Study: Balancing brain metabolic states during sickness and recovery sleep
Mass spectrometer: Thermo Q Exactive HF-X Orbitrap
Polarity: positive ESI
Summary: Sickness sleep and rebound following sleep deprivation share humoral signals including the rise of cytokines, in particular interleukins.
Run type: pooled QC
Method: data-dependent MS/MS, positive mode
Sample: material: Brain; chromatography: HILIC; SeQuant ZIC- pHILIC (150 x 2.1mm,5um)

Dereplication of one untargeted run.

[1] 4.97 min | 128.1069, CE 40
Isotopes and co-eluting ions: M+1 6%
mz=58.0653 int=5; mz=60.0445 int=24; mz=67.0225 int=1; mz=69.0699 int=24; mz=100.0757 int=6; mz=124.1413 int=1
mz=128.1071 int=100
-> Ion formula C7H14NO+; adduct and structure open. Estimated probability 1.00.
Peak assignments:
- 128.1071 precursor
- 100.0757 C5H10NO+ (loss of C2H4)
- 69.0699 C5H9+ (loss of C2H5NO)
- 60.0445 C2H6NO+ (loss of C5H8)
- 58.0653 C3H8N+ (loss of C4H6O)

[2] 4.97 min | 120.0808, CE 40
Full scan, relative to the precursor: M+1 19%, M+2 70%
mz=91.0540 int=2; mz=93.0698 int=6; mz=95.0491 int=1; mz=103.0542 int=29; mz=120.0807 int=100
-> Phenylethanolamine, C8H11NO, [M+H-H2O]+, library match (level 2). SMILES NCC(O)c1ccccc1. Class: Organic nitrogen compounds > Organonitrogen compounds.
Peak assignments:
- 120.0807 precursor
- 103.0542 C8H7+ (loss of NH3)
- 93.0698 C7H9+ (loss of HCN)
- 91.0540 C7H7+ benzyl/tropylium

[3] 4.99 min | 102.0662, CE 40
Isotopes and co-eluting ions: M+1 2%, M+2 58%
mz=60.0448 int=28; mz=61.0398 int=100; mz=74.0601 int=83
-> Ion formula C3H8N3O+; adduct and structure open. Estimated probability 0.98.
Peak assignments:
- 60.0448 C2H6NO+ (loss of CH2N2)

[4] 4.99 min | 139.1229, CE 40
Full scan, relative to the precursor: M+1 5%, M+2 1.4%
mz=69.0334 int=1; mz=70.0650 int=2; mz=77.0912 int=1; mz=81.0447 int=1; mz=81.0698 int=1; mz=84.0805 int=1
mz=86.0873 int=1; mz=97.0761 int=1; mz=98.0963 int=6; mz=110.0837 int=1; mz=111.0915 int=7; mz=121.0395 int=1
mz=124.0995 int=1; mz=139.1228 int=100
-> Ion formula C8H15N2+; adduct and structure open. Estimated probability 1.00.
Peak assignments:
- 139.1228 precursor
- 111.0915 C6H11N2+ (loss of C2H4)
- 98.0963 C6H12N+ (loss of C2H3N)
- 97.0761 C5H9N2+ (loss of C3H6)
- 84.0805 C5H10N+ (loss of C3H5N)
- 81.0698 C6H9+ (loss of C2H6N2)
- 81.0447 C4H5N2+ (loss of C4H10)
- 70.0650 C4H8N+ (loss of C4H7N)

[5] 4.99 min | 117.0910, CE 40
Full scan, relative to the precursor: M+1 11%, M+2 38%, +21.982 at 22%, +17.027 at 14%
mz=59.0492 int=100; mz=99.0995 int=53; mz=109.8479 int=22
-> Ion formula C6H13O2+; adduct and structure open. Estimated probability 1.00.
Peak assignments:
- 59.0492 C3H7O+ (loss of C3H6O)

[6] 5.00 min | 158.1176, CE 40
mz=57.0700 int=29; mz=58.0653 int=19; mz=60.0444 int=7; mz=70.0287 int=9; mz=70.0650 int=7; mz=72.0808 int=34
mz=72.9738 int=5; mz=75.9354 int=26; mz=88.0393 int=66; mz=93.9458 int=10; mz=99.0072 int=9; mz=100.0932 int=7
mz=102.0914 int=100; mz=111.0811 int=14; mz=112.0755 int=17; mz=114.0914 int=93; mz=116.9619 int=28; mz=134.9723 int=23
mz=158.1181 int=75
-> Ion formula C8H16NO2+; adduct and structure open. Estimated probability 0.98.
Peak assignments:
- 158.1181 precursor
- 114.0914 C6H12NO+ (loss of C2H4O)
- 112.0755 C6H10NO+ (loss of C2H6O)
- 111.0811 C7H11O+ (loss of CH5NO)
- 102.0914 C5H12NO+ (loss of C3H4O)
- 88.0393 C3H6NO2+ (loss of C5H10)
- 72.0808 C4H10N+ (loss of C4H6O2)
- 70.0650 C4H8N+ (loss of C4H8O2)
- 70.0287 C3H4NO+ (loss of C5H12O)
- 60.0444 C2H6NO+ (loss of C6H10O)
- 58.0653 C3H8N+
- 57.0700 C4H9+

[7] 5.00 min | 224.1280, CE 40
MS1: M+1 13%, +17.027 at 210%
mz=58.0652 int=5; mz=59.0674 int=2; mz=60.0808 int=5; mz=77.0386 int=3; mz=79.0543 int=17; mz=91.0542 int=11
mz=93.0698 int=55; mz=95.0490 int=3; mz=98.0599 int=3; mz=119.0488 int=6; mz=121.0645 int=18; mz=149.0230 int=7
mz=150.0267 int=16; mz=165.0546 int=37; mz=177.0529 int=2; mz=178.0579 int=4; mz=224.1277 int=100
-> Ion formula C12H18NO3+; adduct and structure open. Estimated probability 1.00.
Peak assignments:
- 224.1277 precursor
- 165.0546 C9H9O3+ (loss of C3H9N)
- 121.0645 C8H9O+
- 119.0488 C8H7O+
- 98.0599 C5H8NO+
- 95.0490 C6H7O+
- 93.0698 C7H9+
- 91.0542 C7H7+
- 79.0543 C6H7+
- 77.0386 C6H5+
- 60.0808 C3H10N+
- 58.0652 C3H8N+
Possible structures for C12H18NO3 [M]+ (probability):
- tyrosine betaine, C[N+](C)(C)C(Cc1ccc(O)cc1)C(=O)O, p=0.10
- C[N+](C)(C)CC(OC(=O)O)c1ccccc1 (in silico), p=0.05
- something else, p=0.85

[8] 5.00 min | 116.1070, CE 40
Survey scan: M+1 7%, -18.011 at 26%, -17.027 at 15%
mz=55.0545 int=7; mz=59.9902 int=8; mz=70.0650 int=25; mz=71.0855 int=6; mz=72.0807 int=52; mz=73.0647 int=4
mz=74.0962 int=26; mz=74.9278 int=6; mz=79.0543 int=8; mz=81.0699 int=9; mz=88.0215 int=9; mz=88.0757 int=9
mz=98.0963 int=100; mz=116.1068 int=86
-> Ion formula C6H14NO+; adduct and structure open. Estimated probability 1.00.
Peak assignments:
- 116.1068 precursor
- 98.0963 C6H12N+ (loss of H2O)
- 88.0757 C4H10NO+ (loss of C2H4)
- 81.0699 C6H9+ (loss of H2O + NH3)
- 74.0962 C4H12N+ (loss of C2H2O)
- 73.0647 C4H9O+ (loss of C2H5N)
- 72.0807 C4H10N+ (loss of C2H4O)
- 71.0855 C5H11+ (loss of CH3NO)
- 70.0650 C4H8N+ (loss of C2H6O)
- 55.0545 C4H7+ (loss of C2H7NO)

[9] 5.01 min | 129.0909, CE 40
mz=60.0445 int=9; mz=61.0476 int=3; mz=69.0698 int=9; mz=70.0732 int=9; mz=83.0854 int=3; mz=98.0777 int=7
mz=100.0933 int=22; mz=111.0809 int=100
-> C7H13O2+; most likely C7H12O2 as [M+H]+. No structure assigned. Estimated probability 0.97.
Peak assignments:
- 111.0809 C7H11O+ (loss of H2O)
- 69.0698 C5H9+ (loss of C2H4O2)
Possible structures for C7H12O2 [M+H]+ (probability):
- 5-propyloxolan-2-one, CCCC1CCC(=O)O1, p=0.20
- 2,6-Heptanedione, CC(=O)CCCC(C)=O, p=0.12
- 4-Heptenoic acid, CCC=CCCC(=O)O, p=0.10
- Heptan-2,5-dione, CCC(=O)CCC(C)=O, p=0.03
- something else, p=0.55

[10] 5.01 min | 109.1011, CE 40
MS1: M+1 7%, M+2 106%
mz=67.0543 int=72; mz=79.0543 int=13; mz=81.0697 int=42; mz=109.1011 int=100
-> Ion formula C8H13+; adduct and structure open. Estimated probability 1.00.
Peak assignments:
- 109.1011 precursor
- 81.0697 C6H9+ (loss of C2H4)
- 79.0543 C6H7+ (loss of C2H6)
- 67.0543 C5H7+ (loss of C3H6)

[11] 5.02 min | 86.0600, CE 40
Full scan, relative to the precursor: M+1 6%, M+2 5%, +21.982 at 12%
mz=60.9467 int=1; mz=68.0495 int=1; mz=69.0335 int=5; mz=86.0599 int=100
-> Ion formula C4H8NO+; adduct and structure open. Estimated probability 0.99.
Peak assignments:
- 86.0599 precursor
- 69.0335 C4H5O+ (loss of NH3)
- 68.0495 C4H6N+ (loss of H2O)
Possible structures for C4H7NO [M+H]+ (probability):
- crotonoamide, CC=CC(N)=O, p=0.07
- Methacrylamide, C=C(C)C(N)=O, p=0.05
- cyclopropanecarboxamide, NC(=O)C1CC1, p=0.04
- something else, p=0.84

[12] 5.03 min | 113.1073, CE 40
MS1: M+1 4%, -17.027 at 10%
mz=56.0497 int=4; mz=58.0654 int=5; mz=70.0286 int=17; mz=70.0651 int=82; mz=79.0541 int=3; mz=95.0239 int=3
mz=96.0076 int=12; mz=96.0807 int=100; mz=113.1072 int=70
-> Ion formula C6H13N2+; adduct and structure open. Estimated probability 1.00.
Peak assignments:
- 113.1072 precursor
- 96.0807 C6H10N+ (loss of NH3)
- 70.0651 C4H8N+ (loss of C2H5N)
- 58.0654 C3H8N+ (loss of C3H5N)
- 56.0497 C3H6N+ (loss of C3H7N)

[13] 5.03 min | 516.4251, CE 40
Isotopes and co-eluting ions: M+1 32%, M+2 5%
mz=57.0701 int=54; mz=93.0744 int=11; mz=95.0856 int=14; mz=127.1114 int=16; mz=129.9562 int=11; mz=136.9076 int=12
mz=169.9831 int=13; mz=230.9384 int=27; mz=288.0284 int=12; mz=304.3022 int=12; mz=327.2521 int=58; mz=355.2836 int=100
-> C29H58NO6+; most likely C29H54O6 as [M+NH4]+. No structure assigned. Class: Glycerolipids. Estimated probability 0.93.
Peak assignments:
- 355.2836 C21H39O4+
- 327.2521 C19H35O4+
- 127.1114 C8H15O+
- 95.0856 C7H11+
- 57.0701 C4H9+

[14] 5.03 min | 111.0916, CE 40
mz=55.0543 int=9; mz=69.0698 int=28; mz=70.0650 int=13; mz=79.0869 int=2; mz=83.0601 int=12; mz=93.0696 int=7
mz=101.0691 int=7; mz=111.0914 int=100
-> Ion formula C6H11N2+; adduct and structure open. Estimated probability 1.00.
Peak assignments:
- 111.0914 precursor
- 83.0601 C4H7N2+ (loss of C2H4)
- 70.0650 C4H8N+ (loss of C2H3N)
- 69.0698 C5H9+ (loss of CH2N2)
- 55.0543 C4H7+ (loss of C2H4N2)

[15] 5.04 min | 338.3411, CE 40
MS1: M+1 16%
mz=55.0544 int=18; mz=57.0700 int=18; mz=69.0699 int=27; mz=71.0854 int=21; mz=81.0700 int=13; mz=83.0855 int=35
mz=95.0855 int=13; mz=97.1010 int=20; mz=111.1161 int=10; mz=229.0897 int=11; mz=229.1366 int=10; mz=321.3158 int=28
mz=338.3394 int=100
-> Ion formula C22H44NO+; adduct and structure open. Estimated probability 1.00.
Peak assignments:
- 338.3394 precursor
- 321.3158 C22H41O+ (loss of NH3)
- 111.1161 C8H15+
- 97.1010 C7H13+
- 95.0855 C7H11+
- 83.0855 C6H11+
- 81.0700 C6H9+
- 71.0854 C5H11+
- 69.0699 C5H9+
- 57.0700 C4H9+
- 55.0544 C4H7+

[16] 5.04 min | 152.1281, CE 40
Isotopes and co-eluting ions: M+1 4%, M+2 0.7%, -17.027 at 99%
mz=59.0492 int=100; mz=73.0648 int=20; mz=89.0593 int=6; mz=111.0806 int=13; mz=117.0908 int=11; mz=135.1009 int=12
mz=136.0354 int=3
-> C6H18NO3+; most likely C6H14O3 as [M+NH4]+. No structure assigned. Class: Organooxygen compounds. Estimated probability 0.99.
Peak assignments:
- 135.1009 C6H15O3+ (loss of NH3)
- 117.0908 C6H13O2+ (loss of H2O + NH3)
- 89.0593 C4H9O2+ (loss of C2H9NO)
- 73.0648 C4H9O+ (loss of C2H9NO2)
- 59.0492 C3H7O+ (loss of C3H11NO2)
Possible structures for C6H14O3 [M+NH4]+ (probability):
- 2-(2-Ethoxyethoxy)ethanol, CCOCCOCCO, p=0.32
- 3-(3-hydroxypropoxy)propan-1-ol, OCCCOCCCO, p=0.03
- something else, p=0.65

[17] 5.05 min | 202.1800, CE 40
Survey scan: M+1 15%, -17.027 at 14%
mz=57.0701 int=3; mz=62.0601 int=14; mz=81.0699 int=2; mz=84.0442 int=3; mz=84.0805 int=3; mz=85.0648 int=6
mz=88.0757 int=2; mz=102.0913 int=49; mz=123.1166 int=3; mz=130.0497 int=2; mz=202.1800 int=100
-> [M+H]+, C11H23NO2, CC1(C)CC(O)CC(C)(C)N1CCO, 4-Hydroxy-1-(2-hydroxyethyl)-2,2,6,6-tetramethylpiperidine [level 2].
Peak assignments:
- 202.1800 precursor
- 123.1166 C9H15+ (loss of C2H9NO2)
- 102.0913 C5H12NO+
- 88.0757 C4H10NO+
- 85.0648 C5H9O+
- 84.0805 C5H10N+ tetrahydropyridinium (piperidine type)
- 81.0699 C6H9+
- 62.0601 C2H8NO+

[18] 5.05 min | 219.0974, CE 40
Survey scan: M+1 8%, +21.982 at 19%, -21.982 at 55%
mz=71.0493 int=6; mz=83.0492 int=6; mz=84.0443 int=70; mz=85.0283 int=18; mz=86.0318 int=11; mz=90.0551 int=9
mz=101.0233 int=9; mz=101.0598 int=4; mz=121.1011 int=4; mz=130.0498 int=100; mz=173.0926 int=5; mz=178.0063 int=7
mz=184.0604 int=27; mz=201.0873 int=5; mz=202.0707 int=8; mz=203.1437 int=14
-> C8H15N2O5+; most likely C8H14N2O5 as [M+H]+. No structure assigned. Class: Carboxylic acids and derivatives. Estimated probability 0.94.
Peak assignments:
- 202.0707 C8H12NO5+ (loss of NH3)
- 201.0873 C8H13N2O4+ (loss of H2O)
- 184.0604 C8H10NO4+ (loss of H2O + NH3)
- 173.0926 C7H13N2O3+ (loss of CH2O2)
- 130.0498 C5H8NO3+ (loss of C3H7NO2)
- 101.0233 C4H5O3+
- 90.0551 C3H8NO2+
- 85.0283 C4H5O2+
- 84.0443 C4H6NO+
- 83.0492 C5H7O+
- 71.0493 C4H7O+
Possible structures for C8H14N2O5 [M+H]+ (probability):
- N-lactoylglutamine, CC(O)C(=O)NC(CCC(N)=O)C(=O)O, p=0.49
- something else, p=0.51

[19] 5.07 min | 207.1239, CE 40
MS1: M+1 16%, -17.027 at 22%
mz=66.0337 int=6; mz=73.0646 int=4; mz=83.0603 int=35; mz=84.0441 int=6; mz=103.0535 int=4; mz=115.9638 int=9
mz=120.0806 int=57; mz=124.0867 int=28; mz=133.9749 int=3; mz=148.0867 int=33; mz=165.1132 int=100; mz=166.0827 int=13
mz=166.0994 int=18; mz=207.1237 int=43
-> C10H15N4O+; most likely C10H14N4O as [M+H]+. No structure assigned. Estimated probability 0.78.
Peak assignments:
- 207.1237 precursor
- 165.1132 C8H13N4+ (loss of C2H2O)
- 148.0867 C8H10N3+ (loss of C2H5NO)
- 124.0867 C6H10N3+ (loss of C4H5NO)
- 120.0806 C8H10N+ (loss of C2H5N3O)
- 103.0535 C8H7+
- 84.0441 C4H6NO+
- 83.0603 C4H7N2+
- 66.0337 C4H4N+

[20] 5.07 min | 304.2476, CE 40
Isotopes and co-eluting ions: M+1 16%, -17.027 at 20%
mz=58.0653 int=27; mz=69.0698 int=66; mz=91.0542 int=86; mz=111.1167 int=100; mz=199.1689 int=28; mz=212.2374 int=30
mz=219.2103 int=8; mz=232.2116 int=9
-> Ion formula C16H34NO4+; adduct and structure open. Class: Carboxylic acids and derivatives. Estimated probability 0.99.
Peak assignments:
- 212.2374 C14H30N+ (loss of C2H4O4)
- 199.1689 C12H23O2+
- 111.1167 C8H15+
- 91.0542 C7H7+
- 69.0698 C5H9+

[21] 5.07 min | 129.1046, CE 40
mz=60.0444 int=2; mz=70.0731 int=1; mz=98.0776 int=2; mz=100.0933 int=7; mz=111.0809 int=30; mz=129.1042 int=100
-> Not annotated.

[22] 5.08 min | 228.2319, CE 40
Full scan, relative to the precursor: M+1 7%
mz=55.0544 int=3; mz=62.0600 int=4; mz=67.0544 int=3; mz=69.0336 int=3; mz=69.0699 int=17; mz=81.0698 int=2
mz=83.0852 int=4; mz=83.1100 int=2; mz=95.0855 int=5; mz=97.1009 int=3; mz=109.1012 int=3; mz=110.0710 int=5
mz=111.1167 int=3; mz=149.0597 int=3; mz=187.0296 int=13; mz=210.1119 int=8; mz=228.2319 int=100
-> Ion formula C14H30NO+; adduct and structure open. Estimated probability 0.93.
Peak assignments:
- 228.2319 precursor
- 111.1167 C8H15+
- 109.1012 C8H13+
- 97.1009 C7H13+
- 95.0855 C7H11+
- 83.0852 C6H11+
- 81.0698 C6H9+
- 69.0699 C5H9+
- 69.0336 C4H5O+
- 67.0544 C5H7+
- 62.0600 C2H8NO+
- 55.0544 C4H7+
Possible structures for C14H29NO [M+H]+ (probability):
- 2-(cyclododecylamino)ethanol, OCCNC1CCCCCCCCCCC1, p=0.07
- 2-(dodec-1-enylamino)ethanol, CCCCCCCCCCC=CNCCO, p=0.06
- something else, p=0.87

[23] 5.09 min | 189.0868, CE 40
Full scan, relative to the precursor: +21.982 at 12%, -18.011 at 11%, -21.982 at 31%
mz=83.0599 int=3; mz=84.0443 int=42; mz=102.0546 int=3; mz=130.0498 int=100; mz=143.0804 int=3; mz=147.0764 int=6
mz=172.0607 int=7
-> [M+H]+, C7H12N2O4, C(N)(=O)CCC(NC(C)=O)C(=O)O, Aceglutamide [level 2]. Belongs to Organic acids and derivatives > Carboxylic acids and derivatives.
Peak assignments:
- 172.0607 C7H10NO4+ (loss of NH3)
- 147.0764 C5H11N2O3+ (loss of C2H2O)
- 143.0804 C6H11N2O2+ (loss of CH2O2)
- 130.0498 C5H8NO3+ (loss of C2H5NO)
- 102.0546 C4H8NO2+ (loss of C3H5NO2)
- 84.0443 C4H6NO+
- 83.0599 C4H7N2+

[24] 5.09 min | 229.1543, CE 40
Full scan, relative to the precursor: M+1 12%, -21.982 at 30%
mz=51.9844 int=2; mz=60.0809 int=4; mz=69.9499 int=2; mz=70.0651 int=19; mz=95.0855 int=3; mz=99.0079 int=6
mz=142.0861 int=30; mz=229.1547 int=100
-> Ion formula C11H21N2O3+; adduct and structure open. Class: Carboxylic acids and derivatives. Estimated probability 0.96.
Peak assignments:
- 229.1547 precursor
- 142.0861 C7H12NO2+ (loss of C4H9NO)
- 99.0079 C4H3O3+
- 95.0855 C7H11+
- 70.0651 C4H8N+
- 60.0809 C3H10N+
Possible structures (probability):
- Tmap, CC(C(=O)N1CCCC1C(=O)[O-])[N+](C)(C)C as [M]+, p=0.10
- C[N+](C)(C)CCC(=O)N1CCCC1C(=O)O as [M]+ (in silico), p=0.03
- something else, p=0.87

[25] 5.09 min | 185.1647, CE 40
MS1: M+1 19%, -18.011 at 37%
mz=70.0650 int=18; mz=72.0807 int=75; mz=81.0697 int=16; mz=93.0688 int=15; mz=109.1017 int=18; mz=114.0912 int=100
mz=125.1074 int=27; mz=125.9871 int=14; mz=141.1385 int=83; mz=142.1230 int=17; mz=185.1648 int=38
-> Ion formula C10H21N2O+; adduct and structure open. Estimated probability 0.95.
Peak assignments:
- 185.1648 precursor
- 142.1230 C8H16NO+ (loss of C2H5N)
- 141.1385 C8H17N2+ (loss of C2H4O)
- 125.1074 C7H13N2+ (loss of C3H8O)
- 114.0912 C6H12NO+ (loss of C4H9N)
- 109.1017 C8H13+ (loss of C2H8N2O)
- 93.0688 C7H9+ (loss of C3H12N2O)
- 81.0697 C6H9+
- 72.0807 C4H10N+
- 70.0650 C4H8N+
